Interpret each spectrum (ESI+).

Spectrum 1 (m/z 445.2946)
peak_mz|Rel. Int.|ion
445.296|999|C27H41O5+ precursor
271.206|396|C19H27O+ loss of C8H14O4
253.195|218|C19H25+ loss of C8H16O5
427.285|42|C27H39O4+ loss of H2O
157.101|40|C12H13+
159.117|28|C12H15+
399.292|27|
409.272|20|C27H37O3+ loss of 2 H2O
147.116|15|
121.101|15|
Call: The ion is C27H41O5+. Likely class: Steroids and steroid derivatives. Retention time: 39 s.

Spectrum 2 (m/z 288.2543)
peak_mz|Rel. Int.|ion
288.252|999|C16H34NO3+ precursor
135.116|323|C10H15+ loss of C6H19NO3
191.178|319|
153.127|210|C10H17O+ loss of C6H17NO2
253.216|165|C16H29O2+ loss of H2O + NH3
271.227|158|C16H31O3+ loss of NH3
95.086|138|C7H11+ loss of C9H23NO3
209.190|129|C14H25O+ loss of C2H9NO2
121.101|105|C9H13+ loss of C7H21NO3
125.095|79|C8H13O+ loss of C8H21NO2
Call: The ion is C16H34NO3+. Retention time: 51 s.

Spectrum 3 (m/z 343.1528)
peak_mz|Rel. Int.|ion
163.076|999|C10H11O2+ loss of C10H12O3
105.034|249|C7H5O+
343.157|179|C20H23O5+ precursor
287.065|154|
129.072|70|
227.042|59|
83.053|58|
270.178|43|
226.187|39|
326.258|35|
Call: The ion is C20H23O5+. This ion alone may not settle the call. Retention time: 54 s.

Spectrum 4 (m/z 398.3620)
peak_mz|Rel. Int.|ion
100.113|999|C6H14N+
398.364|999|C24H48NO3+ precursor
119.085|215|C9H11+
264.130|202|
120.089|142|
263.126|95|
83.086|76|C6H11+
132.137|59|
338.210|55|
133.062|37|
Call: The ion is C24H48NO3+. Retention time: 59 s.

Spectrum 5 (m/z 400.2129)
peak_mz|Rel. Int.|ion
233.118|999|C14H17O3+ loss of C9H13NO2
187.111|988|C13H15O+
133.064|928|
400.212|830|C23H30NO5+ precursor
88.113|534|
159.117|434|C12H15+
383.185|360|C23H27O5+ loss of NH3
119.086|357|C9H11+
88.077|253|
169.102|182|C13H13+
Call: The ion is C23H30NO5+. Retention time: 59 s.

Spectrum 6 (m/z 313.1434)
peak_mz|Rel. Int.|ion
149.022|999|C8H5O3+ loss of C11H16O
91.055|733|C7H7+
313.145|423|C19H21O4+ precursor
205.085|330|C12H13O3+ loss of C7H8O
268.177|321|
98.985|233|
155.046|70|
211.107|68|
267.171|62|
212.112|59|
Call: The ion is C19H21O4+. Likely class: Benzene and substituted derivatives. May be an in-source fragment. Retention time: 65 s.

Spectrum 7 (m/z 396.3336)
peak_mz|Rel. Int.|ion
379.305|999|C20H43O6+ loss of NH3
396.330|900|C20H46NO6+ precursor
100.112|705|
239.150|296|C10H23O6+ loss of C10H23N
133.086|146|C6H13O3+
361.274|83|
89.061|73|
177.116|56|
229.212|54|
83.088|50|
Call: The ion is C20H46NO6+. Likely class: Organooxygen compounds. Retention time: 70 s.

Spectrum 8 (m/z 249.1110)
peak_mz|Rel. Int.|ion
133.064|999|C9H9O+ loss of C5H8O3
249.112|363|C14H17O4+ precursor
105.070|154|C8H9+ loss of C6H8O4
166.136|81|
231.101|55|C14H15O3+ loss of H2O
151.076|50|C9H11O2+ loss of C5H6O2
79.055|44|C6H7+ loss of C8H10O4
143.086|38|
69.037|37|
103.051|37|
Call: The ion is C14H17O4+. Retention time: 72 s.

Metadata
Sample origin: Homo sapiens
Method: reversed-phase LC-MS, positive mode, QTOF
Treatment: peak exercise
Clinical group: scleroderma, low risk of PAH
Material: plasma
Project: Metabolomics Workbench ST000763 - GNPS - Untargeted metabolomics and lipidomics of scleroderma PAH discovery cohort
Keywords: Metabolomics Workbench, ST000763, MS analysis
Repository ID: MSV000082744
